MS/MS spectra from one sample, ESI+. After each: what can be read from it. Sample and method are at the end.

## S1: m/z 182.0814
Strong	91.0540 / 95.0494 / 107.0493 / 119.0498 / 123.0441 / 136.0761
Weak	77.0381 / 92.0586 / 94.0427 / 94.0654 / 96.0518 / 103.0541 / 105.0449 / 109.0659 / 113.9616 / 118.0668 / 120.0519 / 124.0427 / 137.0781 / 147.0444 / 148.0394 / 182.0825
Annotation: Tyrosine, C9H11NO3, [M+H]+, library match (level 2). SMILES NC(Cc1ccc(O)cc1)C(=O)O. Belongs to Organic acids and derivatives > Carboxylic acids and derivatives. Eluted at 22 s.
Peak formulas, by exact mass: 77.0381 C6H5+ phenyl; 91.0540 C7H7+ benzyl/tropylium; 95.0494 C6H7O+ (piece *c1ccc(O)cc1); 103.0541 C8H7+ (loss of CH5NO3); 107.0493 C7H7O+ hydroxybenzyl; 109.0659 C7H9O+ (piece *Cc1ccc(O)cc1); 119.0498 C8H7O+ (loss of CH5NO2); 123.0441 C7H7O2+ (loss of C2H5NO); 136.0761 C8H10NO+ tyrosine immonium; 147.0444 C9H7O2+ (loss of H2O + NH3); 182.0825 precursor

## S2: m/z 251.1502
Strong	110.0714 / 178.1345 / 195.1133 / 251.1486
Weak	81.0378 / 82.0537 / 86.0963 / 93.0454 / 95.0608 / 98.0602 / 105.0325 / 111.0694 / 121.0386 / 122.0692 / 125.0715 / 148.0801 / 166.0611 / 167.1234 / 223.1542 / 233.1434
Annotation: The ion is C12H19N4O2+. Likely class: Carboxylic acids and derivatives. Eluted at 27 s.
Peak formulas, by exact mass: 86.0963 C5H12N+ (loss of C7H7N3O2); 93.0454 C5H5N2+ (loss of C7H14N2O2); 95.0608 C5H7N2+ (loss of C7H12N2O2); 105.0325 C7H5O+ (loss of C5H14N4O); 110.0714 C5H8N3+ (loss of C7H11NO2); 125.0715 C6H9N2O+ (loss of C6H10N2O); 166.0611 C7H8N3O2+ (loss of C5H11N); 178.1345 C10H16N3+ (loss of C2H3NO2); 195.1133 C10H15N2O2+ (loss of C2H4N2); 223.1542 C11H19N4O+ (loss of CO); 251.1486 precursor

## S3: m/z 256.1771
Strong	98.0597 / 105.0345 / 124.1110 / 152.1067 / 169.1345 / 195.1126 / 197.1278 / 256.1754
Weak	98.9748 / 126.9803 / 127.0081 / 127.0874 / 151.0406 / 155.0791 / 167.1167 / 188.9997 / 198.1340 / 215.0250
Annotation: C11H22N5O2+; most likely C11H21N5O2 as [M+H]+. No structure assigned. Likely class: Carboxylic acids and derivatives. Eluted at 29 s.
Candidates for C11H21N5O2 [M+H]+, with the chance of each: CC(C)C1NC(=O)C(CCCNC(=N)N)NC1=O (in silico) (17%); not listed (83%)
Peak formulas, by exact mass: 98.0597 C5H8NO+ (loss of C6H14N4O); 105.0345 C7H5O+ (loss of C4H17N5O); 124.1110 C8H14N+ (loss of C3H8N4O2); 127.0874 C6H11N2O+ (loss of C5H11N3O); 152.1067 C9H14NO+ (loss of C2H8N4O); 167.1167 C9H15N2O+ (loss of C2H7N3O); 169.1345 C9H17N2O+ (loss of C2H5N3O); 195.1126 C10H15N2O2+ (loss of CH7N3); 197.1278 C10H17N2O2+ (loss of CH5N3); 256.1754 precursor

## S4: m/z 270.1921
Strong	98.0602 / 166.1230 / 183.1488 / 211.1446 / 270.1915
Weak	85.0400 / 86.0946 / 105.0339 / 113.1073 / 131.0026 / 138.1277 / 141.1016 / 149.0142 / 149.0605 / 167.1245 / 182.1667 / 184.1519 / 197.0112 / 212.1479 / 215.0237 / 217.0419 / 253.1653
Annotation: C12H24N5O2+; most likely C12H23N5O2 as [M+H]+. No structure assigned. Likely class: Carboxylic acids and derivatives. Eluted at 45 s.
Candidates for C12H23N5O2 [M+H]+, with the chance of each: cyclo(L-Leu-Arg), CC(C)CC1NC(=O)C(CCCNC(=N)N)NC1=O (44%); CCC(C)C1NC(=O)C(CCCNC(=N)N)NC1=O (in silico) (7%); not listed (49%)
Peak formulas, by exact mass: 85.0400 C3H5N2O+ (loss of C9H19N3O); 86.0946 C5H12N+ (loss of C7H12N4O2); 98.0602 C5H8NO+ (loss of C7H16N4O); 113.1073 C6H13N2+ (loss of C6H11N3O2); 138.1277 C9H16N+ (loss of C3H8N4O2); 141.1016 C7H13N2O+ (loss of C5H11N3O); 166.1230 C10H16NO+ (loss of C2H8N4O); 183.1488 C10H19N2O+ (loss of C2H5N3O); 211.1446 C11H19N2O2+ (loss of CH5N3); 253.1653 C12H21N4O2+ (loss of NH3); 270.1915 precursor

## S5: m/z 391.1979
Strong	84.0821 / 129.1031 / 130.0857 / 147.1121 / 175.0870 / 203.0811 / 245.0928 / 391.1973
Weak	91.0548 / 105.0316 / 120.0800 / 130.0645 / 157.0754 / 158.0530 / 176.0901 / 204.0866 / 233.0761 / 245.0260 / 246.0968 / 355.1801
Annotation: C19H27N4O5+; most likely C19H26N4O5 as [M+H]+. No structure assigned. Likely class: Carboxylic acids and derivatives. Eluted at 47 s.
Candidates for C19H26N4O5 [M+H]+, with the chance of each: NCCCCC(NC(=O)CC1NC(=O)C(Cc2ccccc2)NC1=O)C(=O)O (in silico) (19%); not listed (81%)
Peak formulas, by exact mass: 84.0821 C5H10N+; 91.0548 C7H7+; 120.0800 C8H10N+; 129.1031 C6H13N2O+; 130.0645 C9H8N+; 130.0857 C6H12NO2+; 147.1121 C6H15N2O2+; 157.0754 C10H9N2+; 175.0870 C10H11N2O+; 203.0811 C11H11N2O2+ (loss of C8H16N2O3); 391.1973 precursor

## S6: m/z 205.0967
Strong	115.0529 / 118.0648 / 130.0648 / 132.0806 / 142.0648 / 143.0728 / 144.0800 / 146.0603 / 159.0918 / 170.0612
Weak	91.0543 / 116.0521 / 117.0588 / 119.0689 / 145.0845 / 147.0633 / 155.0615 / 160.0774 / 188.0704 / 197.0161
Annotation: Level 2: Tryptophan | C11H12N2O2 | [M+H]+ | NC(Cc1c[nH]c2ccccc12)C(=O)O. Belongs to Organoheterocyclic compounds > Indoles and derivatives. Eluted at 54 s.
Peak formulas, by exact mass: 91.0543 C7H7+ (loss of C4H6N2O2); 115.0529 C9H7+ (loss of C2H6N2O2); 118.0648 C8H8N+ (piece *c1c[nH]c2ccccc12); 130.0648 C9H8N+ indolylmethyl (quinolinium); 132.0806 C9H10N+ (piece *Cc1c[nH]c2ccccc12); 142.0648 C10H8N+ (loss of CH5NO2); 144.0800 C10H10N+ (loss of CH3NO2); 146.0603 C9H8NO+ (loss of C2H5NO); 159.0918 C10H11N2+ tryptophan immonium; 170.0612 C11H8NO+ (loss of H2O + NH3); 188.0704 C11H10NO2+ (loss of NH3)

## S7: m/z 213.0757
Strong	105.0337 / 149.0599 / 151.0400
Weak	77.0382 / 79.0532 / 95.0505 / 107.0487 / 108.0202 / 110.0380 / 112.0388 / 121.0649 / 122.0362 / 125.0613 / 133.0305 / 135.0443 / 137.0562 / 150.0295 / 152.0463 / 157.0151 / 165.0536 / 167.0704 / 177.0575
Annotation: C10H13O5+; most likely C10H12O5 as [M+H]+. No structure assigned. Eluted at 55 s.
Peak formulas, by exact mass: 77.0382 C6H5+ (loss of C4H8O5); 79.0532 C6H7+ (loss of C4H6O5); 95.0505 C6H7O+ (loss of C4H6O4); 105.0337 C7H5O+ (loss of C3H8O4); 107.0487 C7H7O+ (loss of C3H6O4); 121.0649 C8H9O+ (loss of C2H4O4); 135.0443 C8H7O2+ (loss of C2H6O3); 149.0599 C9H9O2+ (loss of CH2O2 + H2O); 151.0400 C8H7O3+ (loss of C2H6O2); 165.0536 C9H9O3+ (loss of CH4O2); 167.0704 C9H11O3+ (loss of CH2O2)

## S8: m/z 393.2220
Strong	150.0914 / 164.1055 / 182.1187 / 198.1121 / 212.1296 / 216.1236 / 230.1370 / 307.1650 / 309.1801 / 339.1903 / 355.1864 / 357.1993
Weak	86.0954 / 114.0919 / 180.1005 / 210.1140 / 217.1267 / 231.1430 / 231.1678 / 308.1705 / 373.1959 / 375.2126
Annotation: C17H33N2O8+; most likely C17H32N2O8 as [M+H]+. No structure assigned. Likely class: Carboxylic acids and derivatives. Eluted at 78 s.
Peak formulas, by exact mass: 86.0954 C5H12N+; 114.0919 C6H12NO+; 150.0914 C9H12NO+; 164.1055 C10H14NO+; 180.1005 C10H14NO2+; 182.1187 C10H16NO2+; 198.1121 C10H16NO3+ (loss of C7H17NO5); 216.1236 C10H18NO4+ (loss of C7H15NO4); 230.1370 C11H20NO4+ (loss of C6H13NO4); 231.1678 C11H23N2O3+ (loss of C6H10O5); 307.1650 C16H23N2O4+ (loss of CH10O4); 309.1801 C16H25N2O4+ (loss of CH8O4); 339.1903 C17H27N2O5+ (loss of 3 H2O); 357.1993 C17H29N2O6+ (loss of 2 H2O); 375.2126 C17H31N2O7+ (loss of H2O)

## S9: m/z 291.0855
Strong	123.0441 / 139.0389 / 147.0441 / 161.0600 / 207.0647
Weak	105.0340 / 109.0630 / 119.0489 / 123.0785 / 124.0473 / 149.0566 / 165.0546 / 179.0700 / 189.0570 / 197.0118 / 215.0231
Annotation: epicatechin, C15H14O6, [M+H]+, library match (level 2). SMILES Oc1cc(O)c2c(c1)OC(c1ccc(O)c(O)c1)C(O)C2 Could also be 3`,4,4`,5,7-Pentahydroxyflavan (Oc1cc(O)c2c(c1)OC(c1ccc(O)c(O)c1)CC2O). Belongs to Phenylpropanoids and polyketides / Flavonoids. Eluted at 86 s.
Peak formulas, by exact mass: 119.0489 C8H7O+ (loss of C7H8O5); 123.0441 C7H7O2+ (loss of C8H8O4); 139.0389 C7H7O3+ (loss of C8H8O3); 147.0441 C9H7O2+ (loss of C6H8O4); 161.0600 C10H9O2+ (loss of C5H6O4); 165.0546 C9H9O3+ (loss of C6H6O3); 179.0700 C10H11O3+ (loss of C5H4O3); 207.0647 C11H11O4+ (loss of C4H4O2)

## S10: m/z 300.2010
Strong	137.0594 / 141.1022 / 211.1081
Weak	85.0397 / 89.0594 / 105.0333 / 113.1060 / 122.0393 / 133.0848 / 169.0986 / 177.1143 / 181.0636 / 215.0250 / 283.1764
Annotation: [M+NH4]+ of C12H26O7: Hexaethylene glycol, OCCOCCOCCOCCOCCOCCO. Likely class: Organooxygen compounds. Eluted at 125 s.
Candidates for C12H26O7 [M+NH4]+, with the chance of each: Hexaethylene glycol, OCCOCCOCCOCCOCCOCCO (90%); not listed (10%)
Peak formulas, by exact mass: 89.0594 C4H9O2+ (piece *CCOCCO); 105.0333 C7H5O+ (loss of C5H25NO6); 133.0848 C6H13O3+ (piece *CCOCCOCCO); 137.0594 C8H9O2+ (loss of C4H21NO5)

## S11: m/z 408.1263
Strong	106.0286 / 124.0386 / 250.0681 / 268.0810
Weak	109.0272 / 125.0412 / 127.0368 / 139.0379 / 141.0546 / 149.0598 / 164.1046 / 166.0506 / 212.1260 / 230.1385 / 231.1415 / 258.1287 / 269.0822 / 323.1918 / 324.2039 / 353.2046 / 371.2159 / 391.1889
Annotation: C19H22NO9+; most likely C19H21NO9 as [M+H]+. No structure assigned. Likely class: Organooxygen compounds. Eluted at 166 s.
Peak formulas, by exact mass: 106.0286 C6H4NO+; 109.0272 C6H5O2+; 124.0386 C6H6NO2+; 127.0368 C6H7O3+; 139.0379 C7H7O3+; 141.0546 C7H9O3+; 166.0506 C8H8NO3+; 268.0810 C12H14NO6+ (loss of C7H8O3)

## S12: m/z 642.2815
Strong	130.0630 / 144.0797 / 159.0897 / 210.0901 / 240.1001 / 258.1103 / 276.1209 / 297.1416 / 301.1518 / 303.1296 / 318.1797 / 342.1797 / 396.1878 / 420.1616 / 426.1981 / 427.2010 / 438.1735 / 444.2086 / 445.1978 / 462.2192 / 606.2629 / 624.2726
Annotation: C29H44N3O13+; most likely C29H43N3O13 as [M+H]+. No structure assigned. Likely class: Carboxylic acids and derivatives. Eluted at 187 s.
Peak formulas, by exact mass: 130.0630 C9H8N+; 144.0797 C10H10N+; 159.0897 C10H11N2+; 210.0901 C14H12NO+; 297.1416 C14H21N2O5+; 318.1797 C17H24N3O3+; 342.1797 C19H24N3O3+; 396.1878 C16H30NO10+; 426.1981 C17H32NO11+; 606.2629 C29H40N3O11+ (loss of 2 H2O); 624.2726 C29H42N3O12+ (loss of H2O)

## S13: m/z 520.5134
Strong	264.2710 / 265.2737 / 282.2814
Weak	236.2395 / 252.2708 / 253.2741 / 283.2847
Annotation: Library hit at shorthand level: Cer 18:1;O2/16:0 | C34H67NO3 | [M+H-H2O]+. Compound class: ceramide. Eluted at 651 s.
Peak formulas, by exact mass: 252.2708 C17H34N+; 282.2814 C18H36NO+

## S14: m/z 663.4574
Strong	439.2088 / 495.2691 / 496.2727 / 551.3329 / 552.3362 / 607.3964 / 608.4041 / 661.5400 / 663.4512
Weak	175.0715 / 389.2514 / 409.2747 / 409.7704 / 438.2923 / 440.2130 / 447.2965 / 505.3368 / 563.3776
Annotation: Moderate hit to Tris(2,4-di-tert-butylphenyl)phosphate, CC(C)(C)c1ccc(OP(=O)(Oc2ccc(C(C)(C)C)cc2C(C)(C)C)Oc2ccc(C(C)(C)C)cc2C(C)(C)C)c(C(C)(C)C)c1; C42H63O4P as [M+H]+. The formula is firmer than the structure. Compound class: Organic acids and derivatives > Organic phosphoric acids and derivatives. Eluted at 682 s.
Peak formulas, by exact mass: 495.2691 C30H40O4P+ (loss of C12H24); 551.3329 C34H48O4P+ (loss of C8H16); 607.3964 C38H56O4P+ (loss of C4H8); 663.4512 precursor

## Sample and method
Organism: Homo sapiens
Acquired on: maXis
Preparation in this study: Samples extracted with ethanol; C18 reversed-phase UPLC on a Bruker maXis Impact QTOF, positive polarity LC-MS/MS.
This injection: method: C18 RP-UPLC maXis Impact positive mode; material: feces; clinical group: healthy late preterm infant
